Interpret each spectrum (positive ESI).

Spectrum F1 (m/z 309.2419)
strong (>30%): 193.1223 [C12H17O2+] 277.1799 277.2160 [C18H29O2+] 309.2420 [precursor]
medium (5-30%): 57.0706 [C4H9+] 67.0549 [C5H7+] 69.0705 [C5H9+] 81.0705 [C6H9+] 83.0861 [C6H11+] 85.1017 [C6H13+] 93.0703 [C7H9+] 95.0860 [C7H11+] 97.1016 [C7H13+] 107.0859 [C8H11+] 109.1015 [C8H13+] 113.0963 [C7H13O+] 121.1013 [C9H13+] 125.0963 [C8H13O+] 133.1012 [C10H13+] 135.1168 [C10H15+] 137.0596 [C8H9O2+] 147.1168 [C11H15+] 151.1115 [C10H15O+] 165.1273 [C11H17O+] 179.1066 [C11H15O2+] 216.1971 259.2055 [C18H27O+] 291.2319 [C19H31O2+]
ID: Composition C19H33O3+; not identified further. Observed at 10.3 min.

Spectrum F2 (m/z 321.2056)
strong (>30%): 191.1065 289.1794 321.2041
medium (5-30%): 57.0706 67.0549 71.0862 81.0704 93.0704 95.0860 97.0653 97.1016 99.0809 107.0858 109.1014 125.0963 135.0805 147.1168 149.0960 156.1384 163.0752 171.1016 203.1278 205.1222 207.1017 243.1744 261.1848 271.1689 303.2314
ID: Not annotated. Observed at 10.3 min.

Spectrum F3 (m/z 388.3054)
strong (>30%): 215.2066 303.2314 [C20H31O2+] 321.2422 [C20H33O3+] 353.2682 [C21H37O4+]
medium (5-30%): 81.0705 [C6H9+] 83.0862 [C6H11+] 93.0704 [C7H9+] 95.0859 [C7H11+] 109.1014 [C8H13+] 121.1013 [C9H13+] 123.1170 [C9H15+] 133.1014 [C10H13+] 135.1170 [C10H15+] 147.1165 [C11H15+] 161.1325 [C12H17+] 215.1935 257.2263 [C19H29+] 275.2368 [C19H31O+] 285.2216 [C20H29O+] 293.2470 [C19H33O2+] 301.6986 307.1903 307.2630 [C20H35O2+] 308.2580 [C19H34NO2+] 325.2750 [C20H37O3+] 339.2526 [C20H35O4+] 347.2186 371.2783
ID: Likely formula C21H38O5 ([M+NH4]+, ion C21H42NO5+). Observed at 10.3 min.

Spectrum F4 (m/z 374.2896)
strong (>30%): 81.0704 [C6H9+] 95.0859 [C7H11+] 109.1015 [C8H13+] 123.1169 [C9H15+] 187.1328 [C10H19O3+] 201.1484 [C11H21O3+] 215.1640 [C12H23O3+] 216.0238 279.2316 [C18H31O2+] 325.2368 [C19H33O4+]
medium (5-30%): 83.0861 [C6H11+] 93.0704 [C7H9+] 97.1016 [C7H13+] 107.0859 [C8H11+] 111.0806 [C7H11O+] 121.1010 [C9H13+] 133.1010 [C10H13+] 137.1324 [C10H17+] 147.1169 [C11H15+] 169.1222 [C10H17O2+] 189.1122 [C9H17O4+] 247.2057 [C17H27O+] 265.2161 [C17H29O2+] 275.2003 [C18H27O2+] 289.2158 [C19H29O2+] 293.2106 [C18H29O3+] 307.2260 357.2634 [C20H37O5+]
ID: Likely formula C20H36O5 ([M+NH4]+, ion C20H40NO5+). Observed at 10.3 min.

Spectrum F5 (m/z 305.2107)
strong (>30%): 273.1846 [C18H25O2+] 305.2103 [precursor]
medium (5-30%): 81.0704 [C6H9+] 93.0703 [C7H9+] 95.0859 [C7H11+] 105.0703 [C8H9+] 107.0858 [C8H11+] 109.1014 [C8H13+] 119.0858 [C9H11+] 121.1013 [C9H13+] 123.0806 131.0857 [C10H11+] 133.1012 [C10H13+] 135.0804 135.1170 [C10H15+] 145.1011 [C11H13+] 147.0805 147.1166 [C11H15+] 149.0961 157.1010 [C12H13+] 159.1168 [C12H15+] 161.0959 [C11H13O+] 171.1166 [C13H15+] 175.1118 [C12H15O+] 216.8181 227.1793 [C17H23+] 245.1898 [C17H25O+] 255.1743 [C18H23O+]
ID: Level 3: related to the [M+H-2H2O]+ ion of Butaprost, CCCC1(C(O)CC=CC2C(O)CC(=O)C2CCCCCCC(=O)OC)CCC1, with -C5H8 (-68.0626 Da). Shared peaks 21, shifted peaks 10. That gives C19H29O3+. The scaffold is a hypothesis. Observed at 10.3 min.

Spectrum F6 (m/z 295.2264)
strong (>30%): 151.1116 [C10H15O+] 277.2159 [C18H29O2+]
medium (5-30%): 67.0549 [C5H7+] 69.0705 [C5H9+] 79.0548 [C6H7+] 81.0340 [C5H5O+] 81.0704 [C6H9+] 83.0861 [C6H11+] 91.0547 [C7H7+] 93.0703 [C7H9+] 95.0495 [C6H7O+] 95.0859 [C7H11+] 97.1015 [C7H13+] 105.0702 [C8H9+] 107.0858 [C8H11+] 109.1015 [C8H13+] 119.0857 [C9H11+] 121.1013 [C9H13+] 125.0962 [C8H13O+] 133.1012 [C10H13+] 135.1168 [C10H15+] 147.1167 [C11H15+] 149.1325 [C11H17+] 161.1324 [C12H17+] 231.2106 [C17H27+] 241.1949 [C18H25+] 259.2057 [C18H27O+] 295.2263 [precursor]
ID: Composition C18H31O3+; not identified further. Likely class: Fatty Acyls. Observed at 10.3 min.

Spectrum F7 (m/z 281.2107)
strong (>30%): 69.0705 [C5H9+] 95.0860 [C7H11+] 207.1743 [C14H23O+] 249.1483 249.1847 [C16H25O2+] 281.2115 [precursor]
medium (5-30%): 55.0550 [C4H7+] 57.0706 [C4H9+] 67.0549 [C5H7+] 71.0861 [C5H11+] 81.0705 [C6H9+] 83.0861 [C6H11+] 93.0703 [C7H9+] 95.0495 [C6H7O+] 97.1015 [C7H13+] 99.0808 [C6H11O+] 107.0857 [C8H11+] 109.1015 [C8H13+] 119.0857 [C9H11+] 121.1013 [C9H13+] 123.0806 [C8H11O+] 123.1170 [C9H15+] 133.1012 [C10H13+] 135.1167 [C10H15+] 147.1168 [C11H15+] 207.1379 [C13H19O2+] 221.1898 [C15H25O+] 263.2008 [C17H27O2+]
ID: Composition C17H29O3+; not identified further. Observed at 10.4 min.

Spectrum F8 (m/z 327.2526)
strong (>30%): 277.2160 [C18H29O2+] 295.2265 [C18H31O3+] 327.2505 [precursor]
medium (5-30%): 67.0552 [C5H7+] 69.0705 [C5H9+] 81.0704 [C6H9+] 83.0861 [C6H11+] 85.1017 [C6H13+] 93.0704 [C7H9+] 95.0859 [C7H11+] 97.1016 [C7H13+] 107.0859 [C8H11+] 109.1014 [C8H13+] 113.0963 [C7H13O+] 121.1013 [C9H13+] 123.1170 [C9H15+] 133.1012 [C10H13+] 135.1169 [C10H15+] 149.1325 [C11H17+] 151.1117 [C10H15O+] 161.1324 [C12H17+] 165.1273 [C11H17O+] 216.0457 216.0591 309.2423 [C19H33O3+]
weak (<5%): 57.0709 [C4H9+] 119.0856 [C9H11+] 249.2223 [C17H29O+]
ID: Composition C19H35O4+; not identified further. Likely class: Fatty Acyls. Observed at 10.4 min.

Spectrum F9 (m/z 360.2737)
strong (>30%): 155.1066 [C9H15O2+] 216.2575 261.1849 [C17H25O2+] 279.1953 [C17H27O3+] 297.2057 [C17H29O4+] 311.2215 [C18H31O4+]
medium (5-30%): 81.0705 [C6H9+] 95.0860 [C7H11+] 99.0445 [C5H7O2+] 109.1014 [C8H13+] 111.0445 [C6H7O2+] 119.0858 [C9H11+] 121.1014 [C9H13+] 123.1171 [C9H15+] 135.1168 [C10H15+] 137.0962 [C9H13O+] 141.0909 [C8H13O2+] 157.1226 [C9H17O2+] 159.1170 [C12H15+] 201.1635 215.1794 [C16H23+] 223.2056 [C15H27O+] 233.1903 [C16H25O+] 243.1741 [C17H23O+] 251.2005 [C16H27O2+] 265.2165 [C17H29O2+] 301.6924 319.2249
ID: Likely formula C19H34O5 ([M+NH4]+, ion C19H38NO5+). Observed at 10.4 min.

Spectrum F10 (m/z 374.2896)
strong (>30%): 279.2316 [C18H31O2+] 325.2370 [C19H33O4+]
medium (5-30%): 67.0549 [C5H7+] 81.0704 [C6H9+] 95.0859 [C7H11+] 109.1015 [C8H13+] 121.1013 [C9H13+] 123.1170 [C9H15+] 133.1010 [C10H13+] 135.1169 [C10H15+] 137.1324 [C10H17+] 147.1165 [C11H15+] 149.1322 [C11H17+] 151.1117 [C10H15O+] 153.1272 [C10H17O+] 165.1271 [C11H17O+] 229.1949 [C17H25+] 247.2054 [C17H27O+] 249.2210 [C17H29O+] 265.2161 [C17H29O2+] 275.2006 [C18H27O2+] 281.2469 293.2107 [C18H29O3+] 307.2264 [C19H31O3+] 311.2209 343.2472 357.2633 [C20H37O5+]
weak (<5%): 231.2107 [C17H27+]
ID: Composition C20H40NO5+; not identified further. Observed at 10.4 min.

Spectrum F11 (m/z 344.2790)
strong (>30%): 277.2159 [C18H29O2+] 295.2265 [C18H31O3+]
medium (5-30%): 57.0707 [C4H9+] 81.0704 [C6H9+] 83.0861 [C6H11+] 95.0860 [C7H11+] 97.1016 [C7H13+] 109.1016 [C8H13+] 127.1117 [C8H15O+] 135.1171 [C10H15+] 165.1276 [C11H17O+] 179.1430 [C12H19O+] 231.2109 [C17H27+] 249.2212 [C17H29O+] 267.2317 [C17H31O2+] 301.6996 303.1930 309.2422 [C19H33O3+] 313.2366 327.2521
weak (<5%): 67.0550 85.0653 [C5H9O+] 107.0859 [C8H11+] 121.1015 [C9H13+] 123.1171 [C9H15+] 133.1013 [C10H13+] 151.1117 [C10H15O+] 259.2061 [C18H27O+]
ID: Composition C19H38NO4+; not identified further. Likely class: Fatty Acyls. Observed at 10.4 min.

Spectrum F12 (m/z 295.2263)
strong (>30%): 95.0860 [C7H11+] 263.2005 [C17H27O2+] 277.2160 [C18H29O2+] 295.2261 [precursor]
medium (5-30%): 57.0706 [C4H9+] 67.0549 [C5H7+] 69.0706 [C5H9+] 81.0704 [C6H9+] 83.0860 [C6H11+] 93.0703 [C7H9+] 97.1017 [C7H13+] 107.0858 [C8H11+] 109.1014 [C8H13+] 119.0858 [C9H11+] 121.1013 [C9H13+] 123.1170 [C9H15+] 133.1012 [C10H13+] 135.1169 [C10H15+] 137.0597 [C8H9O2+] 147.1169 [C11H15+] 149.1325 [C11H17+] 151.1116 [C10H15O+] 161.1324 [C12H17+] 165.1272 [C11H17O+] 179.1431 [C12H19O+] 231.2106 [C17H27+] 235.2053 [C16H27O+] 259.2058 [C18H27O+]
ID: Composition C18H31O3+; not identified further. Observed at 10.5 min.

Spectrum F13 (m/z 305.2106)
strong (>30%): 81.0704 [C6H9+] 89.0602 91.0547 [C7H7+] 97.1016 [C7H13+] 107.0858 [C8H11+] 119.0857 [C9H11+] 125.0962 [C8H13O+] 131.0855 [C10H11+] 145.1011 [C11H13+] 147.0803 [C10H11O+] 151.0964 203.1276 273.1846 [C18H25O2+] 305.2105 [precursor]
medium (5-30%): 55.0550 [C4H7+] 57.0706 [C4H9+] 67.0549 [C5H7+] 71.0861 [C5H11+] 79.0548 [C6H7+] 83.0860 [C6H11+] 93.0703 [C7H9+] 95.0860 [C7H11+] 105.0702 [C8H9+] 109.1014 [C8H13+] 117.0701 [C9H9+] 135.0804 [C9H11O+] 143.0855 [C11H11+] 153.0909 [C9H13O2+]
ID: Composition C19H29O3+; not identified further. Observed at 10.5 min.

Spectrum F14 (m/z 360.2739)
strong (>30%): 279.1952 [C17H27O3+] 297.2057 [C17H29O4+]
medium (5-30%): 95.0860 [C7H11+] 111.0443 [C6H7O2+] 121.1014 [C9H13+] 223.2055 [C15H27O+] 251.2003 [C16H27O2+] 261.1849 [C17H25O2+] 311.2215 [C18H31O4+]
weak (<5%): 81.0704 [C6H9+] 97.1015 107.0859 109.1013 123.1167 133.1013 135.1168 205.1951 215.1789 233.1898 [C16H25O+]
ID: Likely formula C19H34O5 ([M+NH4]+, ion C19H38NO5+). Observed at 10.5 min.

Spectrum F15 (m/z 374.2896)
strong (>30%): 81.0704 [C6H9+] 95.0859 [C7H11+] 109.1014 [C8H13+] 247.2053 [C17H27O+] 275.2004 [C18H27O2+] 279.2317 [C18H31O2+] 293.2105 [C18H29O3+] 311.2213 [C18H31O4+] 325.2371 [C19H33O4+]
medium (5-30%): 67.0549 [C5H7+] 69.0705 [C5H9+] 83.0861 [C6H11+] 97.1016 [C7H13+] 111.0807 [C7H11O+] 121.1012 [C9H13+] 123.1170 [C9H15+] 127.1118 [C8H15O+] 133.1011 [C10H13+] 135.1169 [C10H15+] 137.1325 [C10H17+] 155.1066 [C9H15O2+] 169.1224 [C10H17O2+] 189.1122 [C9H17O4+] 190.1153 223.2054 [C15H27O+] 229.1950 [C17H25+] 265.2161 [C17H29O2+] 301.6933
ID: Likely formula C20H36O5 ([M+NH4]+, ion C20H40NO5+). Observed at 10.5 min.

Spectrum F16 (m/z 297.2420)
strong (>30%): 81.0704 [C6H9+] 95.0859 [C7H11+] 109.1014 [C8H13+] 169.1222 [C10H17O2+] 279.2317 [C18H31O2+]
medium (5-30%): 57.0706 [C4H9+] 67.0549 [C5H7+] 69.0705 [C5H9+] 83.0861 [C6H11+] 93.0704 [C7H9+] 97.1016 [C7H13+] 107.0859 [C8H11+] 121.1012 [C9H13+] 123.1169 [C9H15+] 127.1117 [C8H15O+] 135.1168 [C10H15+] 137.1323 [C10H17+] 153.1272 [C10H17O+] 155.1428 [C10H19O+] 173.1325 209.1534 [C13H21O2+] 214.9874 215.0004 261.2210 [C18H29O+] 297.2415 [precursor]
weak (<5%): 55.0550 [C4H7+] 119.0856 [C9H11+] 251.2373 [C17H31O+]
ID: Composition C18H33O3+; not identified further. Observed at 10.6 min.

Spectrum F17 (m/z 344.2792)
strong (>30%): 277.2160 [C18H29O2+]
medium (5-30%): 81.0705 [C6H9+] 83.0861 [C6H11+] 109.1015 [C8H13+] 123.1169 [C9H15+] 215.7572 215.7707 231.2107 [C17H27+] 249.2212 [C17H29O+] 259.2057 [C18H27O+] 295.2261 301.6945 303.1931 309.2419 [C19H33O3+] 313.2374 [C18H33O4+] 327.2529 [C19H35O4+]
weak (<5%): 67.0549 69.0706 95.0859 [C7H11+] 97.1016 121.1014 [C9H13+] 133.1013 [C10H13+] 135.1171 141.1275 [C9H17O+] 149.1325 151.1119 214.1597 267.2320 [C17H31O2+]
ID: Likely formula C19H34O4 ([M+NH4]+, ion C19H38NO4+). Observed at 10.6 min.

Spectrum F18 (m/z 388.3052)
strong (>30%): 81.0704 [C6H9+] 83.0861 [C6H11+] 95.0860 [C7H11+] 109.1015 [C8H13+] 123.1170 [C9H15+] 187.1328 [C10H19O3+] 289.2158 [C19H29O2+] 293.2472 [C19H33O2+] 321.2422 [C20H33O3+] 339.2526 [C20H35O4+]
medium (5-30%): 67.0549 [C5H7+] 69.0705 [C5H9+] 97.1017 [C7H13+] 111.0808 [C7H11O+] 125.0961 [C8H13O+] 133.1012 [C10H13+] 135.1167 [C10H15+] 151.1480 [C11H19+] 189.1119 [C9H17O4+] 201.1486 [C11H21O3+] 215.1642 [C12H23O3+] 220.9577 229.1799 [C13H25O3+] 243.2105 [C18H27+] 279.2314 [C18H31O2+] 303.2314 [C20H31O2+] 307.2260 371.2799 [C21H39O5+]
ID: Composition C21H42NO5+; not identified further. Likely class: Fatty Acyls. Observed at 10.6 min.

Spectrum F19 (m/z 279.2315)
strong (>30%): 67.0549 [C5H7+] 81.0704 [C6H9+] 95.0859 [C7H11+] 109.1014 [C8H13+] 121.1013 [C9H13+] 279.2317 [precursor]
medium (5-30%): 55.0549 [C4H7+] 57.0707 [C4H9+] 69.0705 [C5H9+] 71.0861 [C5H11+] 79.0548 [C6H7+] 83.0860 [C6H11+] 93.0704 [C7H9+] 97.1016 [C7H13+] 107.0859 [C8H11+] 123.1170 [C9H15+] 131.0856 [C10H11+] 135.1168 [C10H15+] 137.1324 [C10H17+] 145.1012 [C11H13+] 147.1168 [C11H15+] 149.0233 149.1328 [C11H17+] 153.1272 [C10H17O+] 159.1169 233.2262 [C17H29+] 243.2105 [C18H27+] 261.2209 [C18H29O+]
ID: Composition C18H31O2+; not identified further. Observed at 10.7 min.

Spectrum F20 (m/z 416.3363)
strong (>30%): 67.0549 [C5H7+] 69.0705 [C5H9+] 81.0705 [C6H9+] 83.0860 [C6H11+] 95.0861 [C7H11+] 97.1015 [C7H13+] 109.1013 [C8H13+] 119.0858 [C9H11+] 121.1016 [C9H13+] 123.1169 [C9H15+] 137.0457 137.1325 [C10H17+] 301.7019 321.2782 331.2636 [C22H35O2+] 335.2949 [C22H39O2+] 349.2743 [C22H37O3+] 363.2902 [C23H39O3+] 375.2489 381.2997 [C23H41O4+]
medium (5-30%): 74.0970 93.0703 [C7H9+] 99.0807 [C6H11O+] 133.1015 [C10H13+] 149.1324 [C11H17+] 171.1167 [C13H15+] 293.2477 353.3037
ID: Composition C23H46NO5+; not identified further. Observed at 10.7 min.

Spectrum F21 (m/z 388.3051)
strong (>30%): 95.0859 [C7H11+] 109.1014 [C8H13+] 261.2211 [C18H29O+] 289.2159 [C19H29O2+] 293.2470 [C19H33O2+] 307.2264 [C19H31O3+] 339.2527 [C20H35O4+]
medium (5-30%): 67.0549 [C5H7+] 69.0705 [C5H9+] 81.0704 [C6H9+] 121.1013 [C9H13+] 123.1169 [C9H15+] 137.1323 [C10H17+] 147.1167 [C11H15+] 149.1326 [C11H17+] 161.1324 [C12H17+] 165.1273 [C11H17O+] 179.1429 [C12H19O+] 197.1533 [C12H21O2+] 214.9897 215.0030 243.2103 [C18H27+] 263.2367 [C18H31O+] 279.2311 295.2624 321.2417 325.2374 [C19H33O4+] 371.2800 [C21H39O5+]
ID: Likely formula C21H38O5 ([M+NH4]+, ion C21H42NO5+). Observed at 10.7 min.

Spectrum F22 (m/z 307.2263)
strong (>30%): 125.0962 [C8H13O+] 149.0960 [C10H13O+] 203.1276 275.2003 [C18H27O2+]
medium (5-30%): 55.0550 [C4H7+] 67.0549 [C5H7+] 79.0548 [C6H7+] 81.0704 [C6H9+] 83.0861 [C6H11+] 93.0703 [C7H9+] 95.0860 [C7H11+] 97.1016 [C7H13+] 105.0702 [C8H9+] 107.0495 [C7H7O+] 107.0858 [C8H11+] 109.1014 [C8H13+] 119.0857 [C9H11+] 121.1013 [C9H13+] 133.1012 [C10H13+] 135.0805 [C9H11O+] 145.1011 [C11H13+] 147.1168 [C11H15+] 153.0909 [C9H13O2+] 159.1168 [C12H15+] 229.1951 [C17H25+] 247.2056 [C17H27O+] 257.1900 [C18H25O+] 307.2262 [precursor]
ID: Composition C19H31O3+; not identified further. Observed at 10.7 min.

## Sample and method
Source given for the study: Synechococcus and Environmental
Instrument: Q-Exactive HF
Preparation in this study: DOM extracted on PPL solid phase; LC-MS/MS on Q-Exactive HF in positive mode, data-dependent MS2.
This injection: method: Q-Exactive HF, positive mode, MS2
Dataset: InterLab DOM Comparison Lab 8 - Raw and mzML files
